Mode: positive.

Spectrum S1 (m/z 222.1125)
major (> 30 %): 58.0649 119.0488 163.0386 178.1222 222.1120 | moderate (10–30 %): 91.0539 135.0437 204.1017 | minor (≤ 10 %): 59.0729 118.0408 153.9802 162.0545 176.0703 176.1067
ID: Ion formula C12H16NO3+; adduct and structure open. Estimated probability 1.00. tR 1017 s.
Assigned peaks: 58.0649: C3H8N+ (loss of C9H8O3); 91.0539: C7H7+ (loss of C5H9NO3); 118.0408: C8H6O+•; 119.0488: C8H7O+ (loss of C4H9NO2); 135.0437: C8H7O2+ (loss of C4H9NO); 162.0545: C9H8NO2+ (loss of C3H8O); 163.0386: C9H7O3+ (loss of C3H9N); 176.0703: C10H10NO2+ (loss of C2H6O); 176.1067: C11H14NO+ (loss of CH2O2); 178.1222: C11H16NO+ (loss of CO2); 204.1017: C12H14NO2+ (loss of H2O); 222.1120: precursor

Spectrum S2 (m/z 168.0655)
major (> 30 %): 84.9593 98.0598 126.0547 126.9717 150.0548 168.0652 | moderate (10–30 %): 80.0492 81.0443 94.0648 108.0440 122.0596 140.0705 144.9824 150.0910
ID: Ion formula C8H10NO3+; adduct and structure open. Estimated probability 1.00. tR 1019 s.
Assigned peaks: 80.0492: C5H6N+ (loss of C3H4O3); 94.0648: C6H8N+ (loss of C2H2O3); 98.0598: C5H8NO+ (loss of C3H2O2); 108.0440: C6H6NO+ (loss of C2H4O2); 122.0596: C7H8NO+ (loss of CH2O2); 126.0547: C6H8NO2+ (loss of C2H2O); 140.0705: C7H10NO2+ (loss of CO); 150.0548: C8H8NO2+ (loss of H2O); 168.0652: precursor

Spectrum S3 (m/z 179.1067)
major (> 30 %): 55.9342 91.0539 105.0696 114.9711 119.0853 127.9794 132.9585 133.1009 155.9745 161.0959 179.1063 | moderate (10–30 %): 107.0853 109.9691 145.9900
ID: Ion formula C11H15O2+; adduct and structure open. Estimated probability 1.00. tR 1020 s.
Assigned peaks: 91.0539: C7H7+ (loss of C4H8O2); 105.0696: C8H9+ (loss of C3H6O2); 107.0853: C8H11+ (loss of C3H4O2); 119.0853: C9H11+ (loss of C2H4O2); 133.1009: C10H13+ (loss of CH2O2); 161.0959: C11H13O+ (loss of H2O); 179.1063: precursor

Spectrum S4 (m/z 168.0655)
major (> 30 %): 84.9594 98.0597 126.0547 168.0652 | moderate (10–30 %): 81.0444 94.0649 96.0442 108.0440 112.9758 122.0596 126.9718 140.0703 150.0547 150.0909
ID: Ion formula C8H10NO3+; adduct and structure open. Estimated probability 1.00. tR 1012 s.
Assigned peaks: 94.0649: C6H8N+ (loss of C2H2O3); 96.0442: C5H6NO+ (loss of C3H4O2); 98.0597: C5H8NO+ (loss of C3H2O2); 108.0440: C6H6NO+ (loss of C2H4O2); 122.0596: C7H8NO+ (loss of CH2O2); 126.0547: C6H8NO2+ (loss of C2H2O); 140.0703: C7H10NO2+ (loss of CO); 150.0547: C8H8NO2+ (loss of H2O); 168.0652: precursor

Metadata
Instrument: Orbitrap Fusion Lumos
Study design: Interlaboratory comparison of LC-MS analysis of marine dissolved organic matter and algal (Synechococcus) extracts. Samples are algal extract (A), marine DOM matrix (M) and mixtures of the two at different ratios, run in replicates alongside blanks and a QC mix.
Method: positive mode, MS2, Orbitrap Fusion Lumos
Material: algal extract
Title: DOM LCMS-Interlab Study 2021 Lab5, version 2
